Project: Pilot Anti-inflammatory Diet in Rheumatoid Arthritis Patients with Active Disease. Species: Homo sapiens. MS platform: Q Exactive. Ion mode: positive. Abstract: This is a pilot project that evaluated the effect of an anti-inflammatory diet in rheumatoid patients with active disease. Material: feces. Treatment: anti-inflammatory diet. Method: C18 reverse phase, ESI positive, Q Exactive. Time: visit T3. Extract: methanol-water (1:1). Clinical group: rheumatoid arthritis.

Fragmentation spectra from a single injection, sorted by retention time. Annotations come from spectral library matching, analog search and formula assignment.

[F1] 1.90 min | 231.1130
72.0815 (31), 74.0245 (4, C2H4NO2+), 84.9606 (5), 86.0974 (5), 102.0555 (4, C4H8NO2+), 118.0654 (4, C8H8N+), 130.0656 (25, C9H8N+ indolylmethyl (quinolinium)), 132.0813 (4, C9H10N+ loss of C4H5NO2), 132.1022 (12), 143.0732 (3), 144.0807 (18, C10H10N+ loss of C3H5NO2), 146.0602 (28, C9H8NO+ loss of C4H7NO), 154.0658 (6, C11H8N+ loss of C2H7NO2), 158.0966 (100, C11H12N+ loss of C2H3NO2), 168.0815 (15, C12H10N+ loss of CH5NO2), 185.1090 (6), 187.1235 (3, C12H15N2+ loss of CO2), 188.0708 (44, C11H10NO2+ loss of C2H5N), 192.9103 (5), 214.0865 (29, C13H12NO2+ loss of NH3), 231.1121 (18, C13H15N2O2+ precursor)
What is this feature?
[M+H]+ of Tetrahydroharman-3-carboxylic acid (C13H14N2O2); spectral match. CC1NC(C(=O)O)Cc2c1[nH]c1ccccc21. Belongs to Alkaloids and derivatives / Harmala alkaloids.

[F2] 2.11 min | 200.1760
60.0563 (6), 69.0706 (21, C5H9+), 73.0656 (13, C4H9O+), 86.0969 (2), 90.0919 (26, C4H12NO+), 132.1133 (100, C5H14N3O+ loss of C5H8), 200.1759 (99, C10H22N3O+ precursor)
Which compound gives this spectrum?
Ion C10H22N3O+, likely [M+H]+ of C10H21N3O; structure open. Class: Organonitrogen compounds. Estimated probability 0.98.
Possible structures for C10H21N3O [M+H]+ (probability): 13% CC(C)=CCNC(=N)NCCCCO (in silico) | 3% CC(C)=CCN(CCCCO)C(=N)N (in silico) | 84% something else

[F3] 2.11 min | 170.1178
55.0551 (4, C4H7+), 67.0550 (7, C5H7+), 69.0706 (5, C5H9+), 82.0295 (2), 82.0657 (5, C5H8N+ loss of C4H8O2), 85.0653 (11, C5H9O+ loss of C4H7NO), 93.0706 (6, C7H9+ loss of C2H7NO2), 95.0862 (24, C7H11+ loss of C2H5NO2), 96.0450 (10, C5H6NO+ loss of C4H10O), 96.0813 (8, C6H10N+ loss of C3H6O2), 97.0525 (5), 97.0653 (7, C6H9O+ loss of C3H7NO), 108.0817 (3), 110.0604 (35, C6H8NO+ loss of C3H8O), 110.0968 (34, C7H12N+ loss of C2H4O2), 113.0967 (4), 115.0547 (4), 120.0807 (3), 127.1121 (10, C8H15O+ loss of HNCO), 138.0914 (100, C8H12NO+ loss of CH4O), 140.1072 (21, C8H14NO+ loss of CH2O), 142.0656 (6), 170.1175 (49, C9H16NO2+ precursor)
Which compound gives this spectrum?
Composition C9H16NO2+; not identified further. Estimated probability 1.00.

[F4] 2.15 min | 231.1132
60.0451 (10), 70.0658 (3), 72.0815 (6), 74.0243 (3, C2H4NO2+), 86.0970 (7), 102.0555 (5, C4H8NO2+), 130.0655 (26, C9H8N+ indolylmethyl (quinolinium)), 144.0806 (11, C10H10N+ loss of C3H5NO2), 146.0601 (19, C9H8NO+ loss of C4H7NO), 154.0652 (7, C11H8N+ loss of C2H7NO2), 157.0900 (2), 158.0966 (100, C11H12N+ loss of C2H3NO2), 168.0810 (18, C12H10N+ loss of CH5NO2), 170.0965 (2, C12H12N+ loss of CH3NO2), 185.1070 (2, C12H13N2+ loss of CH2O2), 187.0451 (2), 188.0707 (38, C11H10NO2+ loss of C2H5N), 214.0863 (29, C13H12NO2+ loss of NH3), 231.1112 (12, C13H15N2O2+ precursor)
Best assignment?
Level 2: Tetrahydroharman-3-carboxylic acid | C13H14N2O2 | [M+H]+ | CC1NC(C(=O)O)Cc2c1[nH]c1ccccc21. (Alkaloids and derivatives / Harmala alkaloids)

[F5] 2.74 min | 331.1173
121.0650 (2), 123.0445 (16, C7H7O2+), 149.0599 (100, C9H9O2+), 161.0597 (6, C10H9O2+), 165.0547 (9, C9H9O3+), 225.0920 (3), 267.1010 (2), 277.0862 (3), 280.0735 (3), 295.0966 (14, C18H15O4+ loss of 2 H2O), 313.1076 (16, C18H17O5+ loss of H2O), 331.1191 (4, C18H19O6+ precursor)
Annotation?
Ion C18H19O6+, likely [M+H]+ of C18H18O6; structure open. Class: Furanoid lignans. Estimated probability 0.99.
Possible structures for C18H18O6 [M+H]+ (probability): 13% 3,4-bis[(3,4-dihydroxyphenyl)methyl]oxolan-2-one, O=C1OCC(Cc2ccc(O)c(O)c2)C1Cc1ccc(O)c(O)c1 | 6% O=C1OCC(Cc2cc(O)cc(O)c2)C1Cc1cc(O)cc(O)c1 (in silico) | 81% something else

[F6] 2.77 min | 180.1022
107.0732 (1), 110.0970 (3, C7H12N+ loss of C3H2O2), 120.0811 (12, C8H10N+ loss of C2H4O2), 121.0889 (9, C8H11N+•), 134.0970 (2, C9H12N+ loss of CH2O2), 134.1059 (1), 136.1121 (4, C9H14N+ loss of CO2), 138.0915 (15, C8H12NO+ loss of C2H2O), 150.0921 (1, C9H12NO+ loss of CH2O), 152.1073 (1, C9H14NO+ loss of CO), 162.0914 (6, C10H12NO+ loss of H2O), 180.1020 (100, C10H14NO2+ precursor)
Identity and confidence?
Composition C10H14NO2+; not identified further. Possibly formed in the source. Estimated probability 0.99.

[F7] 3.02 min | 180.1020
106.0653 (1, C7H8N+ loss of C3H6O2), 107.0732 (1), 110.0969 (2, C7H12N+ loss of C3H2O2), 120.0811 (11, C8H10N+ loss of C2H4O2), 121.0890 (8, C8H11N+•), 134.0965 (2, C9H12N+ loss of CH2O2), 136.1123 (3, C9H14N+ loss of CO2), 138.0915 (12, C8H12NO+ loss of C2H2O), 152.0529 (1), 162.0914 (6, C10H12NO+ loss of H2O), 180.1021 (100, C10H14NO2+ precursor)
What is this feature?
Composition C10H14NO2+; not identified further. Estimated probability 0.99.

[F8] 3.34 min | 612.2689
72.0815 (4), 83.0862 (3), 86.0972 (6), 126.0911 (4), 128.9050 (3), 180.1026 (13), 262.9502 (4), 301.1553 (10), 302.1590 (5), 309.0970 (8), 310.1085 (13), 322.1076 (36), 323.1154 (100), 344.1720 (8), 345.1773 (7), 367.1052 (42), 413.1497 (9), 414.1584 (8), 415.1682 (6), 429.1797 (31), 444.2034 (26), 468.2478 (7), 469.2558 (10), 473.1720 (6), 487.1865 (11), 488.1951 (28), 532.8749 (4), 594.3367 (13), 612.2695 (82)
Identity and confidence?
Not annotated.
